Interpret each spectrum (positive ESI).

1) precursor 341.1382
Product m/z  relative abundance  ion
77.932  3
165.018  80  C8H5O4+
183.029  100  C8H7O5+
235.765  4
265.109  5
285.076  69  C16H13O5+ (C4H8 lost)
341.140  32  C20H21O5+ precursor
Annotation: Ion formula C20H21O5+; adduct and structure open. Likely class: Flavonoids. Retention 5.3 min.

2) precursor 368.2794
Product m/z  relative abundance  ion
60.081  13  C3H10N+
67.055  3
83.086  4
85.029  100  C4H5O2+
91.911  3
95.086  5  C7H11+
152.088  3
216.874  3
256.125  3
368.281  51  C21H38NO4+ precursor
Annotation: Ion formula C21H38NO4+; adduct and structure open. Likely class: Fatty Acyls. Retention 5.3 min.

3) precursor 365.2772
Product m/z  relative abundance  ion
126.053  55  C4H9NNaO2+
138.056  1
240.232  36  C15H30NO+
241.235  2
262.214  49  C15H29NNaO+
263.217  2
288.280  1
307.271  63  C17H36N2NaO+ (C2H2O2 lost)
308.272  1
365.277  100  C19H38N2NaO3+ precursor
Annotation: Lauramidopropyl betaine, CCCCCCCCCCCC(=O)NCCC[N+](C)(C)CC(=O)[O-] or a close isomer (C19H38N2O3, [M+Na]+). Likely class: Carboxylic acids and derivatives. Retention 4.9 min.
Chance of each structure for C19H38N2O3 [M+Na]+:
Lauramidopropyl betaine, CCCCCCCCCCCC(=O)NCCC[N+](C)(C)CC(=O)[O-] (94%)
something else (6%)

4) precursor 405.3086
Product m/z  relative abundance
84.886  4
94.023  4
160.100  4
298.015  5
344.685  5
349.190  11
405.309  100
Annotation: Unassigned. Retention 5.0 min.

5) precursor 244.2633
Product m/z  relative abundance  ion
54.040  4
57.070  21  C4H9+
62.061  26  C2H8NO+
71.086  6  C5H11+
83.086  6  C6H11+
241.998  5
244.263  100  C15H34NO+ precursor
Annotation: Likely formula C15H33NO ([M+H]+, ion C15H34NO+). Retention 5.2 min.
Chance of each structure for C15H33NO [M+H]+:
2-(tridecan-2-ylamino)ethanol, CCCCCCCCCCCC(C)NCCO (15%)
something else (85%)

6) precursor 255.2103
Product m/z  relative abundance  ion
81.070  4  C6H9+
95.086  6  C7H11+
105.070  8  C8H9+
107.086  6  C8H11+
109.101  4  C8H13+
119.086  2  C9H11+
121.101  2  C9H13+
131.086  2  C10H11+
133.101  4  C10H13+
145.101  10  C11H13+
147.117  8  C11H15+
157.101  5  C12H13+ (C7H14 lost)
159.117  13  C12H15+ (C7H12 lost)
161.132  2  C12H17+ (C7H10 lost)
171.117  2  C13H15+ (C6H12 lost)
173.132  6  C13H17+ (C6H10 lost)
185.133  5  C14H17+ (C5H10 lost)
199.149  7  C15H19+ (C4H8 lost)
224.125  2
233.131  2
237.163  4
255.211  100  C19H27+ precursor
Annotation: Ion formula C19H27+; adduct and structure open. Retention 4.5 min.
Chance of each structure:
Androsterone, CC12CCC3C(CCC4CC(O)CCC43C)C1CCC2=O as [M+H-2H2O]+ (17%)
CC12CCCC1C1=CC=C3C=CCCC3(C)C1CC2 as [M+H]+ (16%)
something else (67%)

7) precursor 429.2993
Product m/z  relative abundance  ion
74.050  14
159.117  19  C12H15+
161.130  21
215.799  17
253.195  35  C19H25+
280.777  17
411.288  100  C27H39O3+ (H2O lost)
Annotation: Ion formula C27H41O4+; adduct and structure open. Retention 4.6 min.

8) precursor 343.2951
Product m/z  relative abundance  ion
63.927  2
81.070  6  C6H9+
85.113  2
94.064  3
95.086  3
105.070  3
107.085  4  C8H11+
109.101  3
119.085  3
121.101  5  C9H13+
135.117  13  C10H15+
147.117  15  C11H15+
149.132  4  C11H17+
161.132  8  C12H17+
173.132  3
185.024  3
198.134  3
201.163  4
240.232  100  C15H30NO+
241.235  5
Annotation: Ion formula C19H39N2O3+; adduct and structure open. Likely class: Carboxylic acids and derivatives. Retention 4.9 min.

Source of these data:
Source: Mus musculus
MS platform: Q Exactive
Study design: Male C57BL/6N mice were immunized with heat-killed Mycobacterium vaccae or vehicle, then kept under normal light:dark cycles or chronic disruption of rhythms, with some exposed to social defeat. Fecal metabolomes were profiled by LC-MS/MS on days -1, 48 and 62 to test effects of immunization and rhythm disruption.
Run details: setting: normal light:dark cycle; method: C18 reverse phase, positive mode, Q Exactive; time: day 62; material: feces; treatment: vehicle (borate-buffered saline); latitude and longitude as deposited: 40.10 N, 107.25 W; social defeat: SHC; strain: C57BL/6N
Project: ONR Primary - Stool
